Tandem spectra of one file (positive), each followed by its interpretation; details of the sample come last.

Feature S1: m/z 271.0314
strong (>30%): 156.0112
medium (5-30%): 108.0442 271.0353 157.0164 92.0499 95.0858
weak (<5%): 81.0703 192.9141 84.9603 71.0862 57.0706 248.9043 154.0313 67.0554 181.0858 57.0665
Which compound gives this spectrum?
Best structure, with high confidence: sulfamethizole, Cc1nnc(NS(=O)(=O)c2ccc(N)cc2)s1 (C9H10N4O2S2, [M+H]+). Likely class: Benzene and substituted derivatives. Confidence 0.91. It comes off at 2.3 min.
Peak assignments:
  156.0112 = C6H6NO2S+ (piece *S(=O)(=O)c1ccc(N)cc1)
  108.0442 = C6H6NO+ loss of C3H5N3OS2
  95.0858 = C7H11+ loss of C2N4O2S2
  92.0499 = C6H6N+ (piece *c1ccc(N)cc1)
  81.0703 = C6H9+ loss of C3H2N4O2S2
Possible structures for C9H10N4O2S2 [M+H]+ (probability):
  sulfamethizole, Cc1nnc(NS(=O)(=O)c2ccc(N)cc2)s1 (0.91)
  not listed (0.09)

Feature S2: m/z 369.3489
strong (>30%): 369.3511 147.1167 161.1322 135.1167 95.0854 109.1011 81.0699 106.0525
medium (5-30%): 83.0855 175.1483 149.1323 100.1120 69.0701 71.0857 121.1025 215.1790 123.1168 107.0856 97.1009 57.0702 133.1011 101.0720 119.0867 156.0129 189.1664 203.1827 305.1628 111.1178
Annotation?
Ion formula C27H45+; adduct and structure open. Likely class: Steroids and steroid derivatives. Confidence 1.00. It comes off at 1.9 min.
Peak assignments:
  369.3511 = C27H45+ (precursor)
  215.1790 = C16H23+ loss of C11H22
  175.1483 = C13H19+ loss of C14H26
  161.1322 = C12H17+
  149.1323 = C11H17+
  147.1167 = C11H15+
  135.1167 = C10H15+
  133.1011 = C10H13+
  123.1168 = C9H15+
  121.1025 = C9H13+
  119.0867 = C9H11+
  111.1178 = C8H15+
  109.1011 = C8H13+
  107.0856 = C8H11+
  97.1009 = C7H13+
  95.0854 = C7H11+
  83.0855 = C6H11+
  81.0699 = C6H9+
  71.0857 = C5H11+
  69.0701 = C5H9+
  57.0702 = C4H9+

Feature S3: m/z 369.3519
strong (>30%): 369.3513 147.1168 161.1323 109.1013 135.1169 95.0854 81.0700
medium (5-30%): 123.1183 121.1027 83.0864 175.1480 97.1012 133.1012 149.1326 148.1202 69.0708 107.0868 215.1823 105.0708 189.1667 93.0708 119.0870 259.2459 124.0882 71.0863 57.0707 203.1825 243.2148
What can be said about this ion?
Ion formula C27H45+; adduct and structure open. Likely class: Steroids and steroid derivatives. Confidence 1.00. It comes off at 3.1 min.
Peak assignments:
  369.3513 = C27H45+ (precursor)
  175.1480 = C13H19+ loss of C14H26
  161.1323 = C12H17+
  149.1326 = C11H17+
  147.1168 = C11H15+
  135.1169 = C10H15+
  133.1012 = C10H13+
  123.1183 = C9H15+
  121.1027 = C9H13+
  119.0870 = C9H11+
  109.1013 = C8H13+
  107.0868 = C8H11+
  105.0708 = C8H9+
  97.1012 = C7H13+
  95.0854 = C7H11+
  93.0708 = C7H9+
  83.0864 = C6H11+
  81.0700 = C6H9+
  71.0863 = C5H11+
  69.0708 = C5H9+
  57.0707 = C4H9+

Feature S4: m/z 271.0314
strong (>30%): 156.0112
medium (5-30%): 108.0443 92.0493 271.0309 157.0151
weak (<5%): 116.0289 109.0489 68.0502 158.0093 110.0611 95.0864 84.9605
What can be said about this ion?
C9H10N4O2S2, seen as [M+H]+. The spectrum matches sulfamethizole, N(c1nnc(C)s1)S(=O)(=O)c1ccc(N)cc1 (MSI level 2). Class: Benzenoids > Benzene and substituted derivatives. It comes off at 2.1 min.
Peak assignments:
  271.0309 = C9H11N4O2S2+ (precursor)
  158.0093 = C6H8NS2+ loss of C3H3N3O2
  156.0112 = C6H6NO2S+ (piece *S(=O)(=O)c1ccc(N)cc1)
  108.0443 = C6H6NO+ loss of C3H5N3OS2
  92.0493 = C6H6N+ (piece *c1ccc(N)cc1)

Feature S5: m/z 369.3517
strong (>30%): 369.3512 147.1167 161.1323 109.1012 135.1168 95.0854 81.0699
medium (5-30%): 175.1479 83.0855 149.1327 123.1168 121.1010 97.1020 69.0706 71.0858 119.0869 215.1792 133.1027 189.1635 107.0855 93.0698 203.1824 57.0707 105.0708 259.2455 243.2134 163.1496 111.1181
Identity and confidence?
Ion formula C27H45+; adduct and structure open. Likely class: Steroids and steroid derivatives. Confidence 1.00. It comes off at 1.4 min.
Peak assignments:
  369.3512 = C27H45+ (precursor)
  215.1792 = C16H23+ loss of C11H22
  189.1635 = C14H21+ loss of C13H24
  175.1479 = C13H19+ loss of C14H26
  163.1496 = C12H19+
  161.1323 = C12H17+
  149.1327 = C11H17+
  147.1167 = C11H15+
  135.1168 = C10H15+
  133.1027 = C10H13+
  123.1168 = C9H15+
  121.1010 = C9H13+
  119.0869 = C9H11+
  111.1181 = C8H15+
  109.1012 = C8H13+
  107.0855 = C8H11+
  105.0708 = C8H9+
  97.1020 = C7H13+
  95.0854 = C7H11+
  93.0698 = C7H9+
  83.0855 = C6H11+
  81.0699 = C6H9+
  71.0858 = C5H11+
  69.0706 = C5H9+
  57.0707 = C4H9+

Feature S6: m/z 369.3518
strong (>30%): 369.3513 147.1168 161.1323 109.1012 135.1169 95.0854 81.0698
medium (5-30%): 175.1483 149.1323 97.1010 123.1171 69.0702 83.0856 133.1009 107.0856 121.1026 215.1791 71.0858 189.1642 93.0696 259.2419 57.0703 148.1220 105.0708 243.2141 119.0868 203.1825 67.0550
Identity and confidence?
Ion formula C27H45+; adduct and structure open. Likely class: Steroids and steroid derivatives. Confidence 1.00. It comes off at 1.1 min.
Peak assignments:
  369.3513 = C27H45+ (precursor)
  259.2419 = C19H31+ loss of C8H14
  215.1791 = C16H23+ loss of C11H22
  189.1642 = C14H21+ loss of C13H24
  175.1483 = C13H19+ loss of C14H26
  161.1323 = C12H17+
  149.1323 = C11H17+
  147.1168 = C11H15+
  135.1169 = C10H15+
  133.1009 = C10H13+
  123.1171 = C9H15+
  121.1026 = C9H13+
  119.0868 = C9H11+
  109.1012 = C8H13+
  107.0856 = C8H11+
  105.0708 = C8H9+
  97.1010 = C7H13+
  95.0854 = C7H11+
  93.0696 = C7H9+
  83.0856 = C6H11+
  81.0698 = C6H9+
  71.0858 = C5H11+
  69.0702 = C5H9+
  67.0550 = C5H7+
  57.0703 = C4H9+

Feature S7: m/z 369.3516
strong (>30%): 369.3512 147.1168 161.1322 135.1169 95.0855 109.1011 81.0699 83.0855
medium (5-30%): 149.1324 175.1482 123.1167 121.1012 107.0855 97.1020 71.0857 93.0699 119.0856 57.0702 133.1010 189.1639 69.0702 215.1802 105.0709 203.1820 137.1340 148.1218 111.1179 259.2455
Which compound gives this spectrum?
Ion formula C27H45+; adduct and structure open. Likely class: Steroids and steroid derivatives. Confidence 1.00. It comes off at 1.7 min.
Peak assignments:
  369.3512 = C27H45+ (precursor)
  215.1802 = C16H23+ loss of C11H22
  189.1639 = C14H21+ loss of C13H24
  175.1482 = C13H19+ loss of C14H26
  161.1322 = C12H17+
  149.1324 = C11H17+
  147.1168 = C11H15+
  137.1340 = C10H17+
  135.1169 = C10H15+
  133.1010 = C10H13+
  123.1167 = C9H15+
  121.1012 = C9H13+
  119.0856 = C9H11+
  111.1179 = C8H15+
  109.1011 = C8H13+
  107.0855 = C8H11+
  105.0709 = C8H9+
  97.1020 = C7H13+
  95.0855 = C7H11+
  93.0699 = C7H9+
  83.0855 = C6H11+
  81.0699 = C6H9+
  71.0857 = C5H11+
  69.0702 = C5H9+
  57.0702 = C4H9+

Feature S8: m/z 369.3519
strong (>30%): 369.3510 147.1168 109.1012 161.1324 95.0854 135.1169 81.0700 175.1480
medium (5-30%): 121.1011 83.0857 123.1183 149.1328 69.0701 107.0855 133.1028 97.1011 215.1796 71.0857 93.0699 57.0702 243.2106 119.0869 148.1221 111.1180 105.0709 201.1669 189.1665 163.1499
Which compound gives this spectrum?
Ion formula C27H45+; adduct and structure open. Likely class: Steroids and steroid derivatives. Confidence 1.00. It comes off at 2.6 min.
Peak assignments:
  369.3510 = C27H45+ (precursor)
  243.2106 = C18H27+ loss of C9H18
  215.1796 = C16H23+ loss of C11H22
  175.1480 = C13H19+ loss of C14H26
  161.1324 = C12H17+
  149.1328 = C11H17+
  147.1168 = C11H15+
  135.1169 = C10H15+
  133.1028 = C10H13+
  123.1183 = C9H15+
  121.1011 = C9H13+
  119.0869 = C9H11+
  111.1180 = C8H15+
  109.1012 = C8H13+
  107.0855 = C8H11+
  105.0709 = C8H9+
  97.1011 = C7H13+
  95.0854 = C7H11+
  93.0699 = C7H9+
  83.0857 = C6H11+
  81.0700 = C6H9+
  71.0857 = C5H11+
  69.0701 = C5H9+
  57.0702 = C4H9+

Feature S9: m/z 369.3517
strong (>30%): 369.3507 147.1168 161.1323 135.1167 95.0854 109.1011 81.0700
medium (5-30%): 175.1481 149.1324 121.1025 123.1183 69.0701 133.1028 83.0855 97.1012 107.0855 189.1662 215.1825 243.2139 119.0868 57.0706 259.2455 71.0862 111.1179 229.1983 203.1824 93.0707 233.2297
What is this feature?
Ion formula C27H45+; adduct and structure open. Likely class: Steroids and steroid derivatives. Confidence 1.00. It comes off at 2.4 min.
Peak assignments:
  369.3507 = C27H45+ (precursor)
  175.1481 = C13H19+ loss of C14H26
  161.1323 = C12H17+
  149.1324 = C11H17+
  147.1168 = C11H15+
  135.1167 = C10H15+
  123.1183 = C9H15+
  121.1025 = C9H13+
  119.0868 = C9H11+
  111.1179 = C8H15+
  109.1011 = C8H13+
  107.0855 = C8H11+
  97.1012 = C7H13+
  95.0854 = C7H11+
  93.0707 = C7H9+
  83.0855 = C6H11+
  81.0700 = C6H9+
  71.0862 = C5H11+
  69.0701 = C5H9+
  57.0706 = C4H9+

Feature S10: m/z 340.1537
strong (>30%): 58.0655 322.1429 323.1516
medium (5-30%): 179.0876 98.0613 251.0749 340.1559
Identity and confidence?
Ion formula C20H22NO4+; adduct and structure open. Confidence 0.97. It comes off at 2.4 min.
Peak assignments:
  340.1559 = C20H22NO4+ (precursor)
  322.1429 = C20H20NO3+ loss of H2O
  98.0613 = C5H8NO+
  58.0655 = C3H8N+

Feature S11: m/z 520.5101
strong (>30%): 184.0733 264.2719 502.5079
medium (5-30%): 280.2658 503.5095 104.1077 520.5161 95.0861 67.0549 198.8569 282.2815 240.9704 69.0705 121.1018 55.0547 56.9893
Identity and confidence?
Head-group and chain ions give ceramide: Cer 18:1;O2/16:0, C34H67NO3, [M+H-H2O]+. It comes off at 1.6 min.
Peak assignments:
  282.2815 = C18H36NO+
  280.2658 = C18H34NO+
  121.1018 = C9H13+
  95.0861 = C7H11+
  69.0705 = C5H9+
  67.0549 = C5H7+
  55.0547 = C4H7+

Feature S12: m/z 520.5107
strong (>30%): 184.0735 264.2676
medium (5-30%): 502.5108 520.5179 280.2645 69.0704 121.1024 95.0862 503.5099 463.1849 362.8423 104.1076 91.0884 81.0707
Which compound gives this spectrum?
[M+H-H2O]+ of Cer 18:1;O2/16:0, C34H67NO3 (rule-based lipid annotation). It comes off at 2.0 min.
Peak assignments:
  280.2645 = C18H34NO+
  264.2676 = C18H34N+
  121.1024 = C9H13+
  95.0862 = C7H11+
  81.0707 = C6H9+
  69.0704 = C5H9+

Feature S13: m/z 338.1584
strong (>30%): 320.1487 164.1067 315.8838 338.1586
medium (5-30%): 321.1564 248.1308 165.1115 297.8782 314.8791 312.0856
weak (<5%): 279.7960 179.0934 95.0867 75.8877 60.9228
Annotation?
No confident match or formula. It comes off at 1.8 min.

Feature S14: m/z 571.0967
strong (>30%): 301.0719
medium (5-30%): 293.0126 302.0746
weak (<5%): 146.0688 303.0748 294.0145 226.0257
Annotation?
Unknown. It comes off at 1.9 min.

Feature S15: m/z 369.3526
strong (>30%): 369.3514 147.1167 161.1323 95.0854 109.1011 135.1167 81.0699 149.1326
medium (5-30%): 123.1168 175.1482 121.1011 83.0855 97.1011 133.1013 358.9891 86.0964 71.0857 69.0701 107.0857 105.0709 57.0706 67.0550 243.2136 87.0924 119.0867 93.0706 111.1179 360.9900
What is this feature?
The ion is best explained as C27H45+. It comes off at 2.3 min.
Peak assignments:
  369.3514 = C27H45+ (precursor)
  175.1482 = C13H19+ loss of C14H26
  161.1323 = C12H17+
  149.1326 = C11H17+
  147.1167 = C11H15+
  135.1167 = C10H15+
  133.1013 = C10H13+
  123.1168 = C9H15+
  121.1011 = C9H13+
  119.0867 = C9H11+
  111.1179 = C8H15+
  109.1011 = C8H13+
  107.0857 = C8H11+
  105.0709 = C8H9+
  97.1011 = C7H13+
  95.0854 = C7H11+
  93.0706 = C7H9+
  83.0855 = C6H11+
  81.0699 = C6H9+
  71.0857 = C5H11+
  69.0701 = C5H9+
  67.0550 = C5H7+
  57.0706 = C4H9+

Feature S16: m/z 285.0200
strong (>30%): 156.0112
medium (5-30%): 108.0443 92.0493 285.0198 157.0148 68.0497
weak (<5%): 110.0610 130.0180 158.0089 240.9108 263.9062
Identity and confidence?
Best structure, with high confidence: Sulfachloropyridazine, Nc1ccc(S(=O)(=O)Nc2ccc(Cl)nn2)cc1 (C10H9ClN4O2S, [M+H]+). Likely class: Benzene and substituted derivatives. Confidence 0.91. It comes off at 2.4 min.
Peak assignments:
  285.0198 = C10H10ClN4O2S+ (precursor)
  156.0112 = C6H6NO2S+ (piece *S(=O)(=O)c1ccc(N)cc1)
  108.0443 = C6H6NO+ loss of C4H4ClN3OS
  92.0493 = C6H6N+ (piece *c1ccc(N)cc1)
  68.0497 = C4H6N+
Possible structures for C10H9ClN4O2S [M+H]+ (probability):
  Sulfachloropyridazine, Nc1ccc(S(=O)(=O)Nc2ccc(Cl)nn2)cc1 (0.91)
  Sulfaclozine, Nc1ccc(S(=O)(=O)Nc2cncc(Cl)n2)cc1 (0.04)
  not listed (0.05)

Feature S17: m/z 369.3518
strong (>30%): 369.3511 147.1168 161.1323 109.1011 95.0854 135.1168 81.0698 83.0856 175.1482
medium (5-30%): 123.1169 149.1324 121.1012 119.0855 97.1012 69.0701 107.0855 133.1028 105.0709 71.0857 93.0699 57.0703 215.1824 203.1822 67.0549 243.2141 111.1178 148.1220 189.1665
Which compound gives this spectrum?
Ion formula C27H45+; adduct and structure open. Likely class: Steroids and steroid derivatives. Confidence 1.00. It comes off at 1.2 min.
Peak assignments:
  369.3511 = C27H45+ (precursor)
  175.1482 = C13H19+ loss of C14H26
  161.1323 = C12H17+
  149.1324 = C11H17+
  147.1168 = C11H15+
  135.1168 = C10H15+
  123.1169 = C9H15+
  121.1012 = C9H13+
  119.0855 = C9H11+
  111.1178 = C8H15+
  109.1011 = C8H13+
  107.0855 = C8H11+
  105.0709 = C8H9+
  97.1012 = C7H13+
  95.0854 = C7H11+
  93.0699 = C7H9+
  83.0856 = C6H11+
  81.0698 = C6H9+
  71.0857 = C5H11+
  69.0701 = C5H9+
  67.0549 = C5H7+
  57.0703 = C4H9+

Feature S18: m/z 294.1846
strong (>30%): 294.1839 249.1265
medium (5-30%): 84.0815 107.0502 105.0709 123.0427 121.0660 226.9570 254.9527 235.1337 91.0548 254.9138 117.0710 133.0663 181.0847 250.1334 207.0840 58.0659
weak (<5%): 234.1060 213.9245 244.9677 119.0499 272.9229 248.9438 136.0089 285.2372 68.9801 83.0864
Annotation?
Likely formula C20H23NO ([M+H]+, ion C20H24NO+). Likely class: Dibenzocycloheptenes. Confidence 0.89. It comes off at 2.8 min.
Peak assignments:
  294.1839 = C20H24NO+ (precursor)
  249.1265 = C18H17O+ loss of C2H7N
  133.0663 = C9H9O+ loss of C11H15N
  121.0660 = C8H9O+ loss of C12H15N
  119.0499 = C8H7O+ loss of C12H17N
  117.0710 = C9H9+ loss of C11H15NO
  107.0502 = C7H7O+ loss of C13H17N
  105.0709 = C8H9+ loss of C12H15NO
  91.0548 = C7H7+
  84.0815 = C5H10N+
  83.0864 = C6H11+
  58.0659 = C3H8N+
Possible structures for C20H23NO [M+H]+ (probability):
  CN(C)CCC=C1c2ccccc2CCc2cc(O)ccc21 (0.16)
  CN(C)CCC=C1c2ccccc2CCc2ccc(O)cc21 (0.09)
  CN(C)CCC=C1c2ccccc2CCc2c(O)cccc21 (in silico) (0.03)
  not listed (0.72)

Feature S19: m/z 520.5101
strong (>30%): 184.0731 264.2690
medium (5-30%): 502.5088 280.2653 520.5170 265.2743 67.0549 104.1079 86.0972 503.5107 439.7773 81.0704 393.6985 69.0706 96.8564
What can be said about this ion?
Cer 18:1;O2/16:0, C34H67NO3, [M+H-H2O]+; ceramide by its class-specific fragments. Double-bond positions are not determined. It comes off at 1.8 min.
Peak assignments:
  280.2653 = C18H34NO+
  264.2690 = C18H34N+
  81.0704 = C6H9+
  69.0706 = C5H9+
  67.0549 = C5H7+

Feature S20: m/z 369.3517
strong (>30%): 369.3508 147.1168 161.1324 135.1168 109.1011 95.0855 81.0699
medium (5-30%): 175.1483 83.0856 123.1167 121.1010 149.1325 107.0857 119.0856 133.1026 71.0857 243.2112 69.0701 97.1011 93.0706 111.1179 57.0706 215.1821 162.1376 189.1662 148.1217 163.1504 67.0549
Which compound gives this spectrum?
Ion formula C27H45+; adduct and structure open. Likely class: Steroids and steroid derivatives. Confidence 1.00. It comes off at 1.6 min.
Peak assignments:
  369.3508 = C27H45+ (precursor)
  243.2112 = C18H27+ loss of C9H18
  175.1483 = C13H19+ loss of C14H26
  161.1324 = C12H17+
  149.1325 = C11H17+
  147.1168 = C11H15+
  135.1168 = C10H15+
  133.1026 = C10H13+
  123.1167 = C9H15+
  121.1010 = C9H13+
  119.0856 = C9H11+
  111.1179 = C8H15+
  109.1011 = C8H13+
  107.0857 = C8H11+
  97.1011 = C7H13+
  95.0855 = C7H11+
  93.0706 = C7H9+
  83.0856 = C6H11+
  81.0699 = C6H9+
  71.0857 = C5H11+
  69.0701 = C5H9+
  67.0549 = C5H7+
  57.0706 = C4H9+

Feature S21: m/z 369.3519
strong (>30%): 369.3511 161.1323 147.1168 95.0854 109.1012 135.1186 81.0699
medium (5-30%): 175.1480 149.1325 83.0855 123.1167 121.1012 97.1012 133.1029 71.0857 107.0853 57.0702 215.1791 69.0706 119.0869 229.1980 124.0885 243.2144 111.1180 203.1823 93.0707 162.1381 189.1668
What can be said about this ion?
Ion formula C27H45+; adduct and structure open. Likely class: Steroids and steroid derivatives. Confidence 1.00. It comes off at 2.8 min.
Peak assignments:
  369.3511 = C27H45+ (precursor)
  215.1791 = C16H23+ loss of C11H22
  175.1480 = C13H19+ loss of C14H26
  161.1323 = C12H17+
  149.1325 = C11H17+
  147.1168 = C11H15+
  123.1167 = C9H15+
  121.1012 = C9H13+
  119.0869 = C9H11+
  111.1180 = C8H15+
  109.1012 = C8H13+
  107.0853 = C8H11+
  97.1012 = C7H13+
  95.0854 = C7H11+
  93.0707 = C7H9+
  83.0855 = C6H11+
  81.0699 = C6H9+
  71.0857 = C5H11+
  69.0706 = C5H9+
  57.0702 = C4H9+

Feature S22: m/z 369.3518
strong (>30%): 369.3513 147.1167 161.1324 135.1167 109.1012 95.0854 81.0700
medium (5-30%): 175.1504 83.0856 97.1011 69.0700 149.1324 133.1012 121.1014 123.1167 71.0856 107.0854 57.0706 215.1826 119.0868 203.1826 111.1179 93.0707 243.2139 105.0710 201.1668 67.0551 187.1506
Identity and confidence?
Ion formula C27H45+; adduct and structure open. Likely class: Steroids and steroid derivatives. Confidence 1.00. It comes off at 2.1 min.
Peak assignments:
  369.3513 = C27H45+ (precursor)
  161.1324 = C12H17+
  149.1324 = C11H17+
  147.1167 = C11H15+
  135.1167 = C10H15+
  133.1012 = C10H13+
  123.1167 = C9H15+
  121.1014 = C9H13+
  119.0868 = C9H11+
  111.1179 = C8H15+
  109.1012 = C8H13+
  107.0854 = C8H11+
  105.0710 = C8H9+
  97.1011 = C7H13+
  95.0854 = C7H11+
  93.0707 = C7H9+
  83.0856 = C6H11+
  81.0700 = C6H9+
  71.0856 = C5H11+
  69.0700 = C5H9+
  67.0551 = C5H7+
  57.0706 = C4H9+

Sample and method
MS platform: Q Exactive
Preparation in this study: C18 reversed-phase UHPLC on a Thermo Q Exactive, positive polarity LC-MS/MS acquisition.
Method: C18 RP-UHPLC, positive mode, Q Exactive
Run type: standard
Data set: ONR HumanStudy
Keywords: Sleep
